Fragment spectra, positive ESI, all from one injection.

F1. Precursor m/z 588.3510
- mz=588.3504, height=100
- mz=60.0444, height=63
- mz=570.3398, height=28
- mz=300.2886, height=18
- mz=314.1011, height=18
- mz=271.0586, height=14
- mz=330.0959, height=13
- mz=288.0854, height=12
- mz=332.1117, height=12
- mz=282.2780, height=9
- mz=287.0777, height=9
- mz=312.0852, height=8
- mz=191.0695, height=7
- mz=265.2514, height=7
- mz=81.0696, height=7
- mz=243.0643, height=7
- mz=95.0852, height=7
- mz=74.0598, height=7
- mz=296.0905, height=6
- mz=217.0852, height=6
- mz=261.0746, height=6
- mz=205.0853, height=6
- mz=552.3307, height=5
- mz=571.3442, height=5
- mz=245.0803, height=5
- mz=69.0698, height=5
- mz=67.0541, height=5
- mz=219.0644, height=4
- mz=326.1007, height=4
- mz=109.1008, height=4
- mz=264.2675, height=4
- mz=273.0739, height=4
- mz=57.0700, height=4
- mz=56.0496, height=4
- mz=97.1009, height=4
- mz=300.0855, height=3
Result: Ion formula probably C33H50NO8+. (p = 0.63). Observed at 8.3 min.
Peak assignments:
- 56.0496 C3H6N+
- 57.0700 C4H9+
- 60.0444 C2H6NO+
- 67.0541 C5H7+
- 69.0698 C5H9+
- 74.0598 C3H8NO+
- 81.0696 C6H9+
- 95.0852 C7H11+
- 97.1009 C7H13+
- 109.1008 C8H13+
- 191.0695 C11H11O3+
- 205.0853 C12H13O3+
- 217.0852 C13H13O3+
- 219.0644 C12H11O4+
- 243.0643 C14H11O4+
- 245.0803 C14H13O4+
- 261.0746 C14H13O5+
- 264.2675 C18H34N+
- 265.2514 C18H33O+
- 271.0586 C15H11O5+
- 282.2780 C18H36NO+
- 287.0777 C15H13NO5+•
- 288.0854 C15H14NO5+
- 296.0905 C17H14NO4+
- 300.0855 C16H14NO5+
- 300.2886 C18H38NO2+
- 312.0852 C17H14NO5+
- 314.1011 C17H16NO5+
- 330.0959 C17H16NO6+
- 332.1117 C17H18NO6+
- 552.3307 C33H46NO6+
- 570.3398 C33H48NO7+
- 588.3504 precursor

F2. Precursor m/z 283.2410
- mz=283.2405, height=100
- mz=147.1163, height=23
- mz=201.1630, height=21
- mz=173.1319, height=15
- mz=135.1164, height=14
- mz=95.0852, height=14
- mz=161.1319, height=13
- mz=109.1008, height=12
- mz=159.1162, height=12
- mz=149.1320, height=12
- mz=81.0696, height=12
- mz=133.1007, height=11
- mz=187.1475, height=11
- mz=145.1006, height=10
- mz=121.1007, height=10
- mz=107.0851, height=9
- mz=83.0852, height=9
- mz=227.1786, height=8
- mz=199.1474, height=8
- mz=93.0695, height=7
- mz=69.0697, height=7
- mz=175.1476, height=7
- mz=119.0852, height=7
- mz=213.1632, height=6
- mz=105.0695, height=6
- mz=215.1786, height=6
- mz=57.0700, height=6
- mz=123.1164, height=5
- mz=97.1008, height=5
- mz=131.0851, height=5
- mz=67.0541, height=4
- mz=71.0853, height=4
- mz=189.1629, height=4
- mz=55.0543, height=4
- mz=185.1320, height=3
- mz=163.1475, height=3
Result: Ion formula probably C21H31+. (p = 0.68). Observed at 8.5 min.
Peak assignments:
- 55.0543 C4H7+
- 57.0700 C4H9+
- 67.0541 C5H7+
- 69.0697 C5H9+
- 71.0853 C5H11+
- 81.0696 C6H9+
- 83.0852 C6H11+
- 93.0695 C7H9+
- 95.0852 C7H11+
- 97.1008 C7H13+
- 105.0695 C8H9+
- 107.0851 C8H11+
- 109.1008 C8H13+
- 119.0852 C9H11+
- 121.1007 C9H13+
- 123.1164 C9H15+
- 131.0851 C10H11+
- 133.1007 C10H13+
- 135.1164 C10H15+
- 145.1006 C11H13+
- 147.1163 C11H15+
- 149.1320 C11H17+
- 159.1162 C12H15+
- 161.1319 C12H17+
- 163.1475 C12H19+
- 173.1319 C13H17+
- 175.1476 C13H19+
- 185.1320 C14H17+
- 187.1475 C14H19+
- 189.1629 C14H21+
- 199.1474 C15H19+
- 201.1630 C15H21+
- 213.1632 C16H21+
- 215.1786 C16H23+
- 227.1786 C17H23+
- 283.2405 precursor
Chance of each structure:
- C=CC1CCC2C3C(O)CC4CC(O)CCC4(C)C3CCC12C as [M+H-2H2O]+ 20%
- C=CC1CCC2C3CCC4CC(O)CCC4(C)C3CC(O)C12C as [M+H-2H2O]+ 9%
- C=CC1CCC2C(=CC=C3CCCCC3=C)CCCC12C as [M+H]+ 5%
- Allylestrenol, C=CCC1(O)CCC2C3CCC4=CCCCC4C3CCC21C as [M+H-H2O]+ 4%
- other 62%

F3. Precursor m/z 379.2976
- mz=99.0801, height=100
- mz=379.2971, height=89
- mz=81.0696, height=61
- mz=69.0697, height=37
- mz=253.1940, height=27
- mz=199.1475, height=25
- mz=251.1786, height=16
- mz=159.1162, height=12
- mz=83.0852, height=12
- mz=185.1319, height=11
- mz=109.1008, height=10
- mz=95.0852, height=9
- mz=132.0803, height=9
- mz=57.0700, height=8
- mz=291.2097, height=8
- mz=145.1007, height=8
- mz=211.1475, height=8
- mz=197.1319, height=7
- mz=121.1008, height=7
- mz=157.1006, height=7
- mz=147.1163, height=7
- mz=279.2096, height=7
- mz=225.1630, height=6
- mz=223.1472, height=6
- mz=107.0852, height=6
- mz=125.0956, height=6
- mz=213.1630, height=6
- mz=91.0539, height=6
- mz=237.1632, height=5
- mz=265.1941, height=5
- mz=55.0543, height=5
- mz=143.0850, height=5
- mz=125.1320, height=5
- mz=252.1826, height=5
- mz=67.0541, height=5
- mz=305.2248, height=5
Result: Ion formula probably C27H39O+. (p = 0.78). Observed at 8.5 min.
Peak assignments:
- 55.0543 C4H7+
- 57.0700 C4H9+
- 67.0541 C5H7+
- 69.0697 C5H9+
- 81.0696 C6H9+
- 83.0852 C6H11+
- 91.0539 C7H7+
- 95.0852 C7H11+
- 99.0801 C6H11O+
- 107.0852 C8H11+
- 109.1008 C8H13+
- 121.1008 C9H13+
- 125.0956 C8H13O+
- 125.1320 C9H17+
- 143.0850 C11H11+
- 145.1007 C11H13+
- 147.1163 C11H15+
- 157.1006 C12H13+
- 159.1162 C12H15+
- 185.1319 C14H17+
- 197.1319 C15H17+
- 199.1475 C15H19+
- 211.1475 C16H19+
- 213.1630 C16H21+
- 223.1472 C17H19+
- 225.1630 C17H21+
- 237.1632 C18H21+
- 251.1786 C19H23+
- 253.1940 C19H25+
- 265.1941 C20H25+
- 279.2096 C21H27+
- 291.2097 C22H27+
- 305.2248 C23H29+
- 379.2971 precursor

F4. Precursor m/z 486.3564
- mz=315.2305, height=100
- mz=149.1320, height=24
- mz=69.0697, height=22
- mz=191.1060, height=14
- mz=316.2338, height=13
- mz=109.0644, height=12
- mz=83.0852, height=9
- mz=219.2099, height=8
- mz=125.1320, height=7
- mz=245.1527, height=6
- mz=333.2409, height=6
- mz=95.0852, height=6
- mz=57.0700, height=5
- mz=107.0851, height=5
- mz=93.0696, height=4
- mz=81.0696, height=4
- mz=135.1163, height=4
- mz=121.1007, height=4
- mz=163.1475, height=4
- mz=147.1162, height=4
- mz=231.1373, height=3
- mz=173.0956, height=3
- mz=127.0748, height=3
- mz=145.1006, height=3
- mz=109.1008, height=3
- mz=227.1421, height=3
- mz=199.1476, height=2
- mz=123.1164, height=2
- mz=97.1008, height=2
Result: Ion formula probably C30H48NO4+. Another ion of the same compound would help confirm this. (p = 0.74). Observed at 8.5 min.
Peak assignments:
- 57.0700 C4H9+
- 69.0697 C5H9+
- 81.0696 C6H9+
- 83.0852 C6H11+
- 93.0696 C7H9+
- 95.0852 C7H11+
- 107.0851 C8H11+
- 109.0644 C7H9O+
- 121.1007 C9H13+
- 125.1320 C9H17+
- 135.1163 C10H15+
- 149.1320 C11H17+
- 191.1060 C12H15O2+
- 219.2099 C16H27+
- 245.1527 C16H21O2+
- 315.2305 C21H31O2+
- 333.2409 C21H33O3+

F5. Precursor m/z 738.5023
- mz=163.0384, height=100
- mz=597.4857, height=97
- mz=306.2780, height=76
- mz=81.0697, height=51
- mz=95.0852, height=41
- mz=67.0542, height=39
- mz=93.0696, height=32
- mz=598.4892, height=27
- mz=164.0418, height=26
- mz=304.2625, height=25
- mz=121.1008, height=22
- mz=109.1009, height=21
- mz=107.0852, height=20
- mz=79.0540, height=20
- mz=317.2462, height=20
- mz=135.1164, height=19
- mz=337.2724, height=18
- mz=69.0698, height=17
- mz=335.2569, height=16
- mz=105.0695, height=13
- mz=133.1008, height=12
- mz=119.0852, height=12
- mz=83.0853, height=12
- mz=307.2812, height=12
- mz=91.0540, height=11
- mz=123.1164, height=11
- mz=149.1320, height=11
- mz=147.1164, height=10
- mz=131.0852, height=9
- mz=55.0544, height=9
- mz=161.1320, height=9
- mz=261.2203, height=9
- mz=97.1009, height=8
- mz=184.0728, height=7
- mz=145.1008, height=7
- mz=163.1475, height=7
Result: Ion formula C41H73NO8P+; adduct and structure open. (p = 0.98). Observed at 8.6 min.
Peak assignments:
- 55.0544 C4H7+
- 67.0542 C5H7+
- 69.0698 C5H9+
- 79.0540 C6H7+
- 81.0697 C6H9+
- 83.0853 C6H11+
- 91.0540 C7H7+
- 93.0696 C7H9+
- 95.0852 C7H11+
- 97.1009 C7H13+
- 105.0695 C8H9+
- 107.0852 C8H11+
- 109.1009 C8H13+
- 119.0852 C9H11+
- 121.1008 C9H13+
- 123.1164 C9H15+
- 131.0852 C10H11+
- 133.1008 C10H13+
- 135.1164 C10H15+
- 145.1008 C11H13+
- 147.1164 C11H15+
- 149.1320 C11H17+
- 161.1320 C12H17+
- 163.0384 C9H7O3+
- 163.1475 C12H19+
- 184.0728 C5H15NO4P+
- 261.2203 C18H29O+
- 304.2625 C20H34NO+
- 306.2780 C20H36NO+
- 317.2462 C21H33O2+
- 335.2569 C21H35O3+
- 337.2724 C21H37O3+
- 597.4857 C39H65O4+

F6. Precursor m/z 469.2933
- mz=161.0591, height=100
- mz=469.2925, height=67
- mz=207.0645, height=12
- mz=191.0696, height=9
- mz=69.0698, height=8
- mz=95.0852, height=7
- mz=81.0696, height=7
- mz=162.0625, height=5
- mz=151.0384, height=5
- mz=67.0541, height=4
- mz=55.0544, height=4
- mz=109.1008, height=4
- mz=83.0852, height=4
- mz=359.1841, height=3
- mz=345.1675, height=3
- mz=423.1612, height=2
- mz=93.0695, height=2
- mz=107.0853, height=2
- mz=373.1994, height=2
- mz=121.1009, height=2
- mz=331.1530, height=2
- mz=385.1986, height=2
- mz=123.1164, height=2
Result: Ion formula probably C29H41O5+. (p = 0.78). Observed at 8.6 min.
Peak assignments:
- 55.0544 C4H7+
- 67.0541 C5H7+
- 69.0698 C5H9+
- 81.0696 C6H9+
- 95.0852 C7H11+
- 151.0384 C8H7O3+
- 161.0591 C10H9O2+
- 191.0696 C11H11O3+
- 207.0645 C11H11O4+
- 469.2925 precursor

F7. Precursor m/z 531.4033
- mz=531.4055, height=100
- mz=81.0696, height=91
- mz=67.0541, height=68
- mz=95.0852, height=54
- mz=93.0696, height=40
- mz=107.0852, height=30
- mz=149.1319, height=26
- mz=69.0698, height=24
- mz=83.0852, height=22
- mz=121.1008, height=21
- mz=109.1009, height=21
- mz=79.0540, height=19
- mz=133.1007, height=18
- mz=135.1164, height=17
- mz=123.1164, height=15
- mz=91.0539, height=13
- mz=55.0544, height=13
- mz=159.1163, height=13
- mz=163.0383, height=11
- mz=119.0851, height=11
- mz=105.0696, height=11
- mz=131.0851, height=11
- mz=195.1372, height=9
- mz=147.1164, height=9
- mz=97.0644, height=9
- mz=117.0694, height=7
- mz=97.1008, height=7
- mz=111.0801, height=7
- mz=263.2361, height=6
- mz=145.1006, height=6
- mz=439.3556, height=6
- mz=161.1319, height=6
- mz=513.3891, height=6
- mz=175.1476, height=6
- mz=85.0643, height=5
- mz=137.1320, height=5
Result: Ion formula C33H55O5+; adduct and structure open. (p = 0.99). Observed at 8.7 min.
Peak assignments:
- 55.0544 C4H7+
- 67.0541 C5H7+
- 69.0698 C5H9+
- 79.0540 C6H7+
- 81.0696 C6H9+
- 83.0852 C6H11+
- 85.0643 C5H9O+
- 91.0539 C7H7+
- 93.0696 C7H9+
- 95.0852 C7H11+
- 97.0644 C6H9O+
- 97.1008 C7H13+
- 105.0696 C8H9+
- 107.0852 C8H11+
- 109.1009 C8H13+
- 111.0801 C7H11O+
- 117.0694 C9H9+
- 119.0851 C9H11+
- 121.1008 C9H13+
- 123.1164 C9H15+
- 131.0851 C10H11+
- 133.1007 C10H13+
- 135.1164 C10H15+
- 137.1320 C10H17+
- 145.1006 C11H13+
- 147.1164 C11H15+
- 149.1319 C11H17+
- 159.1163 C12H15+
- 161.1319 C12H17+
- 163.0383 C9H7O3+
- 175.1476 C13H19+
- 195.1372 C12H19O2+
- 263.2361 C18H31O+
- 439.3556 C30H47O2+
- 531.4055 precursor

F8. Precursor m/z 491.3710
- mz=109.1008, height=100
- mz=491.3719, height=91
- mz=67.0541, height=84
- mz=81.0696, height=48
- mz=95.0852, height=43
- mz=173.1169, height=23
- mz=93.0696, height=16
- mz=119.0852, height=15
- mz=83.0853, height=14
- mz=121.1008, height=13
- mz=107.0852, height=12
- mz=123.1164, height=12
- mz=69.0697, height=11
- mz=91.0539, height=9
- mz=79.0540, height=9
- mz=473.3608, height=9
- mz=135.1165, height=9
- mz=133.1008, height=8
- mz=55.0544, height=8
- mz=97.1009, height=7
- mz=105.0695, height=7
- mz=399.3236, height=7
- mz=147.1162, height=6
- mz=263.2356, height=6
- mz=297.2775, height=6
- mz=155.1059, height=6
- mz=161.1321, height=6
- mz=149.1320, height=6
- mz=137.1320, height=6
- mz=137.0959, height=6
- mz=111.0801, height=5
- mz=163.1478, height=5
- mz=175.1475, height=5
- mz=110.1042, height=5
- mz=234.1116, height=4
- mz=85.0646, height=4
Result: Ion formula C30H51O5+; adduct and structure open. (p = 0.98). Observed at 8.7 min.
Peak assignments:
- 55.0544 C4H7+
- 67.0541 C5H7+
- 69.0697 C5H9+
- 79.0540 C6H7+
- 81.0696 C6H9+
- 83.0853 C6H11+
- 85.0646 C5H9O+
- 91.0539 C7H7+
- 93.0696 C7H9+
- 95.0852 C7H11+
- 97.1009 C7H13+
- 105.0695 C8H9+
- 107.0852 C8H11+
- 109.1008 C8H13+
- 111.0801 C7H11O+
- 119.0852 C9H11+
- 121.1008 C9H13+
- 123.1164 C9H15+
- 133.1008 C10H13+
- 135.1165 C10H15+
- 137.0959 C9H13O+
- 137.1320 C10H17+
- 147.1162 C11H15+
- 149.1320 C11H17+
- 155.1059 C9H15O2+
- 161.1321 C12H17+
- 163.1478 C12H19+
- 173.1169 C9H17O3+
- 175.1475 C13H19+
- 263.2356 C18H31O+
- 297.2775 C19H37O2+
- 399.3236 C27H43O2+
- 473.3608 C30H49O4+
- 491.3719 precursor

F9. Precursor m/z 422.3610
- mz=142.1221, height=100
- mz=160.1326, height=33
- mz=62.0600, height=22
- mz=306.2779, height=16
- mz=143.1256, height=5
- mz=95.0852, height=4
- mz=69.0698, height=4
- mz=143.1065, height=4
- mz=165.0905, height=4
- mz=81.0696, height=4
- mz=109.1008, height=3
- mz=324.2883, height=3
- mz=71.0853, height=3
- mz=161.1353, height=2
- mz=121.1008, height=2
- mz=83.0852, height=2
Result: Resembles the [M+H]+ spectrum of FA 18:2 amide of gamma-aminobutyric acid (m/z 366.3003); the precursor differs by +C4H8. (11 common, 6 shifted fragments) So [M+H]+ of C26H47NO3. Treat the relationship as a lead only. Observed at 8.9 min.
Peak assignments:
- 81.0696 C6H9+
- 83.0852 C6H11+
- 95.0852 C7H11+
- 109.1008 C8H13+
- 121.1008 C9H13+
- 142.1221 C8H16NO+
- 143.1065 C8H15O2+
- 160.1326 C8H18NO2+

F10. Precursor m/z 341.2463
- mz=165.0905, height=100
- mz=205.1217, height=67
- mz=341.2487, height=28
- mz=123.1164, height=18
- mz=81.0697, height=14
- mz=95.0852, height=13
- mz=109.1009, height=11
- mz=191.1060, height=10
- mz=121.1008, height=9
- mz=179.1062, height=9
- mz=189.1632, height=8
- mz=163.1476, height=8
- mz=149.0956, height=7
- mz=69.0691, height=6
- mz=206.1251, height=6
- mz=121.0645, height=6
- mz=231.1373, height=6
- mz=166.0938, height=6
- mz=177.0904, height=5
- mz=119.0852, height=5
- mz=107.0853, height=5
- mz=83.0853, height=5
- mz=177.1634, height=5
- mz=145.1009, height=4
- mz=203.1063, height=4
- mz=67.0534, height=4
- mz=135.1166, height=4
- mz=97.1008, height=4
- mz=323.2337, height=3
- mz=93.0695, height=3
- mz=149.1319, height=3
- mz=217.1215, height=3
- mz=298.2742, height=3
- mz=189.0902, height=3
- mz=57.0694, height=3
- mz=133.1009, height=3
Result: Ion formula C23H33O2+; adduct and structure open. (p = 0.98). Observed at 9.1 min.
Peak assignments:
- 69.0691 C5H9+
- 81.0697 C6H9+
- 83.0853 C6H11+
- 95.0852 C7H11+
- 107.0853 C8H11+
- 109.1009 C8H13+
- 119.0852 C9H11+
- 121.0645 C8H9O+
- 121.1008 C9H13+
- 123.1164 C9H15+
- 149.0956 C10H13O+
- 163.1476 C12H19+
- 165.0905 C10H13O2+
- 177.0904 C11H13O2+
- 177.1634 C13H21+
- 179.1062 C11H15O2+
- 189.1632 C14H21+
- 191.1060 C12H15O2+
- 205.1217 C13H17O2+
- 231.1373 C15H19O2+
- 341.2487 precursor

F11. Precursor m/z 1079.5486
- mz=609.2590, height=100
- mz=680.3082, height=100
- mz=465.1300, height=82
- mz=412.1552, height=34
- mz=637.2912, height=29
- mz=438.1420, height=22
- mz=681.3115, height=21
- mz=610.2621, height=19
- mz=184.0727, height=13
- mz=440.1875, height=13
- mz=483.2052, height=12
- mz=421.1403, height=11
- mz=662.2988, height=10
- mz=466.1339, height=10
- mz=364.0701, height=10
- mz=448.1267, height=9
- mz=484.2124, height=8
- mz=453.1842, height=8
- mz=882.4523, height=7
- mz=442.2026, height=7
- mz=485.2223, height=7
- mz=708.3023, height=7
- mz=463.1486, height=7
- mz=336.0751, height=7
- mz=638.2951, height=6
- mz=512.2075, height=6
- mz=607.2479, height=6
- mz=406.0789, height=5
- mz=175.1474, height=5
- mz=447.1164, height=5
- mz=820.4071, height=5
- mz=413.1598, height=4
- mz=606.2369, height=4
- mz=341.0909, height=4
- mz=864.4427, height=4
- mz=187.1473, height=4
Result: Unknown. Observed at 9.1 min.

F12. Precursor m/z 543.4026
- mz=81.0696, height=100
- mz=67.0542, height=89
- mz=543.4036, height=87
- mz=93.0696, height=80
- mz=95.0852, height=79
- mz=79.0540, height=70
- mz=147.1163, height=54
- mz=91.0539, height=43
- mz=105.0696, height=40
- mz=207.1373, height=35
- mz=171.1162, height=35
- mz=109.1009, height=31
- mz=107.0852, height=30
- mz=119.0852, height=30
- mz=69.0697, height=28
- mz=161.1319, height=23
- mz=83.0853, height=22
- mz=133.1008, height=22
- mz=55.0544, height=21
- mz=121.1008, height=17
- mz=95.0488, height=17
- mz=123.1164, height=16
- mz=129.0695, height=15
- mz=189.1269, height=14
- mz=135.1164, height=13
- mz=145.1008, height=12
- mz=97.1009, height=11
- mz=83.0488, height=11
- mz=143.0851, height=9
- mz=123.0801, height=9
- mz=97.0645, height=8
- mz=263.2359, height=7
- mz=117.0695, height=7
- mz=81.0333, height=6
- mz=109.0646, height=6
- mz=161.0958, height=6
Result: Ion formula C34H55O5+; adduct and structure open. (p = 0.93). Observed at 9.2 min.
Peak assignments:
- 55.0544 C4H7+
- 67.0542 C5H7+
- 69.0697 C5H9+
- 79.0540 C6H7+
- 81.0333 C5H5O+
- 81.0696 C6H9+
- 83.0488 C5H7O+
- 83.0853 C6H11+
- 91.0539 C7H7+
- 93.0696 C7H9+
- 95.0488 C6H7O+
- 95.0852 C7H11+
- 97.0645 C6H9O+
- 97.1009 C7H13+
- 105.0696 C8H9+
- 107.0852 C8H11+
- 109.0646 C7H9O+
- 109.1009 C8H13+
- 117.0695 C9H9+
- 119.0852 C9H11+
- 121.1008 C9H13+
- 123.0801 C8H11O+
- 123.1164 C9H15+
- 129.0695 C10H9+
- 133.1008 C10H13+
- 135.1164 C10H15+
- 143.0851 C11H11+
- 145.1008 C11H13+
- 147.1163 C11H15+
- 161.0958 C11H13O+
- 161.1319 C12H17+
- 171.1162 C13H15+
- 189.1269 C13H17O+
- 207.1373 C13H19O2+
- 263.2359 C18H31O+
- 543.4036 precursor

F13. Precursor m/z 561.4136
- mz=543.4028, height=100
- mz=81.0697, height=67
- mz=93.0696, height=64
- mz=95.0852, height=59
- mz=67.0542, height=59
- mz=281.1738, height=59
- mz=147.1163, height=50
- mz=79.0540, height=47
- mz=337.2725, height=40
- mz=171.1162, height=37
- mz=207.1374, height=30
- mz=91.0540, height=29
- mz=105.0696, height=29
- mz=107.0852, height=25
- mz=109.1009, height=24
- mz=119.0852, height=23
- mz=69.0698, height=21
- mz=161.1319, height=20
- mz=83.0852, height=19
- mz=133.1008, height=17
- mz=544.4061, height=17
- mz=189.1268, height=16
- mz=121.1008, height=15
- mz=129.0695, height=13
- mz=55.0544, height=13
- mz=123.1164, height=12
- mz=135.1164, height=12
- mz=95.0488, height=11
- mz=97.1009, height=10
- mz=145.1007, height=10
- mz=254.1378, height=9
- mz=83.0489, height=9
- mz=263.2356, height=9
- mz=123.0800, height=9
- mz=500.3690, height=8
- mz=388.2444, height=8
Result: Ion formula C34H57O6+; adduct and structure open. (p = 0.98). Observed at 9.2 min.
Peak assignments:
- 55.0544 C4H7+
- 67.0542 C5H7+
- 69.0698 C5H9+
- 79.0540 C6H7+
- 81.0697 C6H9+
- 83.0489 C5H7O+
- 83.0852 C6H11+
- 91.0540 C7H7+
- 93.0696 C7H9+
- 95.0488 C6H7O+
- 95.0852 C7H11+
- 97.1009 C7H13+
- 105.0696 C8H9+
- 107.0852 C8H11+
- 109.1009 C8H13+
- 119.0852 C9H11+
- 121.1008 C9H13+
- 123.0800 C8H11O+
- 123.1164 C9H15+
- 129.0695 C10H9+
- 133.1008 C10H13+
- 135.1164 C10H15+
- 145.1007 C11H13+
- 147.1163 C11H15+
- 161.1319 C12H17+
- 171.1162 C13H15+
- 189.1268 C13H17O+
- 207.1374 C13H19O2+
- 263.2356 C18H31O+
- 281.1738 C16H25O4+
- 337.2725 C21H37O3+
- 543.4028 C34H55O5+

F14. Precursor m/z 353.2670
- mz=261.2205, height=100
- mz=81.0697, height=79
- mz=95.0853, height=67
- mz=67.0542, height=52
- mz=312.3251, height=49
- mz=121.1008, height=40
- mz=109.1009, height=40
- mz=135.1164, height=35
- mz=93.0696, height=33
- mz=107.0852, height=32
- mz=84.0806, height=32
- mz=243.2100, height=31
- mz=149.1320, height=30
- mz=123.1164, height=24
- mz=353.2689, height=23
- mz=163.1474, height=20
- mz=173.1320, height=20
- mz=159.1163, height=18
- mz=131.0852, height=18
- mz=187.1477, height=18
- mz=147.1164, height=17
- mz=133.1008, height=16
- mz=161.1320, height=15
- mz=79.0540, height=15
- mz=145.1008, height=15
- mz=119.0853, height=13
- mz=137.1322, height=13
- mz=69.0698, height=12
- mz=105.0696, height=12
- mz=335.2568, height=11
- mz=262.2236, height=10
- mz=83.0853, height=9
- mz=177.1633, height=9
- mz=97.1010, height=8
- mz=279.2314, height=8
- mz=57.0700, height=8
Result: MG 18:3, C21H36O4, [M+H]+ (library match). Observed at 9.4 min.
Peak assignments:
- 57.0700 C4H9+
- 67.0542 C5H7+
- 69.0698 C5H9+
- 79.0540 C6H7+
- 81.0697 C6H9+
- 83.0853 C6H11+
- 93.0696 C7H9+
- 95.0853 C7H11+
- 97.1010 C7H13+
- 105.0696 C8H9+
- 107.0852 C8H11+
- 109.1009 C8H13+
- 119.0853 C9H11+
- 121.1008 C9H13+
- 123.1164 C9H15+
- 131.0852 C10H11+
- 133.1008 C10H13+
- 135.1164 C10H15+
- 137.1322 C10H17+
- 145.1008 C11H13+
- 147.1164 C11H15+
- 149.1320 C11H17+
- 159.1163 C12H15+
- 161.1320 C12H17+
- 163.1474 C12H19+
- 173.1320 C13H17+
- 177.1633 C13H21+
- 187.1477 C14H19+
- 243.2100 C18H27+
- 261.2205 C18H29O+
- 353.2689 precursor

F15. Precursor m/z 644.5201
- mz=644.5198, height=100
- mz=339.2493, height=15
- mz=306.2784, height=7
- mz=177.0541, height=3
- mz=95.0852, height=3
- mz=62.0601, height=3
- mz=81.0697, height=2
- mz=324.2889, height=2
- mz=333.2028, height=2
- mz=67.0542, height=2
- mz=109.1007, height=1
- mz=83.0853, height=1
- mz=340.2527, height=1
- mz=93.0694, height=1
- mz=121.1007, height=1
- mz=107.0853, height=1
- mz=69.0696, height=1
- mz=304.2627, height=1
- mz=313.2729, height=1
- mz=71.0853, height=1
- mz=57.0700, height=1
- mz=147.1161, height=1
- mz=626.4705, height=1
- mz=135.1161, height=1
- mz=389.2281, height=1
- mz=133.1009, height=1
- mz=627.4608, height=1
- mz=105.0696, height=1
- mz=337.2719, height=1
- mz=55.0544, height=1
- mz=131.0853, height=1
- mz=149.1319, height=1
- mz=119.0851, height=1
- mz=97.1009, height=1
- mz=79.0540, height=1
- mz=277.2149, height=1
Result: Ion formula C38H71NNaO5+; adduct and structure open. Another ion of the same compound would help confirm this. (p = 0.94). Observed at 9.5 min.
Peak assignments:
- 55.0544 C4H7+
- 57.0700 C4H9+
- 62.0601 C2H8NO+
- 67.0542 C5H7+
- 69.0696 C5H9+
- 71.0853 C5H11+
- 81.0697 C6H9+
- 83.0853 C6H11+
- 93.0694 C7H9+
- 95.0852 C7H11+
- 105.0696 C8H9+
- 107.0853 C8H11+
- 109.1007 C8H13+
- 121.1007 C9H13+
- 131.0853 C10H11+
- 133.1009 C10H13+
- 135.1161 C10H15+
- 147.1161 C11H15+
- 149.1319 C11H17+
- 177.0541 C10H9O3+
- 304.2627 C20H34NO+
- 306.2784 C20H36NO+
- 313.2729 C19H37O3+
- 324.2889 C20H38NO2+
- 333.2028 C18H30NaO4+
- 337.2719 C21H37O3+
- 339.2493 C18H36NaO4+
- 389.2281 C21H34NaO5+
- 644.5198 precursor

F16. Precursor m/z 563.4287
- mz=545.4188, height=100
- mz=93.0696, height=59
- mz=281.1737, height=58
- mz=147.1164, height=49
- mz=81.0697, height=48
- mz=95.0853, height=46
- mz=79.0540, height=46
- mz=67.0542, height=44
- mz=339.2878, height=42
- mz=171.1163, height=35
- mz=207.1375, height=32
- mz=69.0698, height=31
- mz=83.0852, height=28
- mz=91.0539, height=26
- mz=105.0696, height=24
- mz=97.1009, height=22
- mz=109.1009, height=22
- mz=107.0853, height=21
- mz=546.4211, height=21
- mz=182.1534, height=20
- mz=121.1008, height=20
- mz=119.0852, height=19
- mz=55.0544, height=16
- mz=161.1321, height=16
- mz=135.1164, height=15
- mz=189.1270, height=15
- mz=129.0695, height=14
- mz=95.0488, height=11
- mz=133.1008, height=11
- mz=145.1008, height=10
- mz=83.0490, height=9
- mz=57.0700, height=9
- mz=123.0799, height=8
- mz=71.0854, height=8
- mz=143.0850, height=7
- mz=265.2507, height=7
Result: Ion formula probably C34H59O6+. (p = 0.81). Observed at 9.6 min.
Peak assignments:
- 55.0544 C4H7+
- 57.0700 C4H9+
- 67.0542 C5H7+
- 69.0698 C5H9+
- 71.0854 C5H11+
- 79.0540 C6H7+
- 81.0697 C6H9+
- 83.0490 C5H7O+
- 83.0852 C6H11+
- 91.0539 C7H7+
- 93.0696 C7H9+
- 95.0488 C6H7O+
- 95.0853 C7H11+
- 97.1009 C7H13+
- 105.0696 C8H9+
- 107.0853 C8H11+
- 109.1009 C8H13+
- 119.0852 C9H11+
- 121.1008 C9H13+
- 123.0799 C8H11O+
- 129.0695 C10H9+
- 133.1008 C10H13+
- 135.1164 C10H15+
- 143.0850 C11H11+
- 145.1008 C11H13+
- 147.1164 C11H15+
- 161.1321 C12H17+
- 171.1163 C13H15+
- 189.1270 C13H17O+
- 207.1375 C13H19O2+
- 281.1737 C16H25O4+
- 339.2878 C21H39O3+
- 545.4188 C34H57O5+

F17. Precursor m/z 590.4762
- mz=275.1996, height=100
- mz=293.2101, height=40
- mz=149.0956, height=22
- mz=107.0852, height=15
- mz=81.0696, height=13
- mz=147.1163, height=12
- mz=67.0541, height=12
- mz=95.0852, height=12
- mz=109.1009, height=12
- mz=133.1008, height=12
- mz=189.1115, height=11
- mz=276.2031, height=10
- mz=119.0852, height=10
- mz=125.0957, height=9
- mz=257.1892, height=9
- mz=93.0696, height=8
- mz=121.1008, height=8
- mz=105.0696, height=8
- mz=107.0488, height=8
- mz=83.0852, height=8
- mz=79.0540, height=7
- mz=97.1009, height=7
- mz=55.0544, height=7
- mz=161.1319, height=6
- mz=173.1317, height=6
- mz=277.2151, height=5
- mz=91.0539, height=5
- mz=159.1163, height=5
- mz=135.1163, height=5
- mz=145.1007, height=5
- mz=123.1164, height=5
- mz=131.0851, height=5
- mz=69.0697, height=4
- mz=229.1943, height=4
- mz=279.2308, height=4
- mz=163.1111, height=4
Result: Likely formula C36H60O5 ([M+NH4]+, ion C36H64NO5+). Another ion of the same compound would help confirm this. (p = 0.73). Observed at 9.6 min.
Peak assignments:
- 55.0544 C4H7+
- 67.0541 C5H7+
- 69.0697 C5H9+
- 79.0540 C6H7+
- 81.0696 C6H9+
- 83.0852 C6H11+
- 91.0539 C7H7+
- 93.0696 C7H9+
- 95.0852 C7H11+
- 97.1009 C7H13+
- 105.0696 C8H9+
- 107.0488 C7H7O+
- 107.0852 C8H11+
- 109.1009 C8H13+
- 119.0852 C9H11+
- 121.1008 C9H13+
- 123.1164 C9H15+
- 125.0957 C8H13O+
- 131.0851 C10H11+
- 133.1008 C10H13+
- 135.1163 C10H15+
- 145.1007 C11H13+
- 147.1163 C11H15+
- 149.0956 C10H13O+
- 159.1163 C12H15+
- 161.1319 C12H17+
- 173.1317 C13H17+
- 189.1115 C9H17O4+
- 257.1892 C18H25O+
- 275.1996 C18H27O2+
- 277.2151 C18H29O2+
- 293.2101 C18H29O3+

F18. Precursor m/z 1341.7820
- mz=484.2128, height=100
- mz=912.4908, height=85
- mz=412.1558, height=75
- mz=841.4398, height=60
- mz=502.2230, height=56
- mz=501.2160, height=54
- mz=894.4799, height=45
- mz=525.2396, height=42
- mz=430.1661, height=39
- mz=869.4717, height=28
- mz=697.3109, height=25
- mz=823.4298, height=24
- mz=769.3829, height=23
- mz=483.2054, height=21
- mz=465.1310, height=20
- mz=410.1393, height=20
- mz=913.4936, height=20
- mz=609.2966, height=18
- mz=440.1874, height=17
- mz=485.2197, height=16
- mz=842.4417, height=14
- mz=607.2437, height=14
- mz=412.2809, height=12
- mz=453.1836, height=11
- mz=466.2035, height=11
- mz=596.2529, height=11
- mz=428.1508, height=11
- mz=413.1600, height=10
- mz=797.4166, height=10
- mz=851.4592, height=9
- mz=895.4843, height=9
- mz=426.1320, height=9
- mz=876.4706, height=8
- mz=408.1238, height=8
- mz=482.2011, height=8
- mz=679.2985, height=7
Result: No confident match or formula. Observed at 9.8 min.

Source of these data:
Organism or sample type: Alternaria
Acquired on: Q Exactive
Preparation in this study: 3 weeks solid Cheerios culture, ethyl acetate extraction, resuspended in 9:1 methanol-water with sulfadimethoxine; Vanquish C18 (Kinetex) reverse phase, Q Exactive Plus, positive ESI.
Sample: time: 3 weeks; method: C18 reverse phase, positive ESI, Q Exactive; extract: ethyl acetate; material: fungal culture extract
Title: Chemical and Genetic Fungal Diversity
Repository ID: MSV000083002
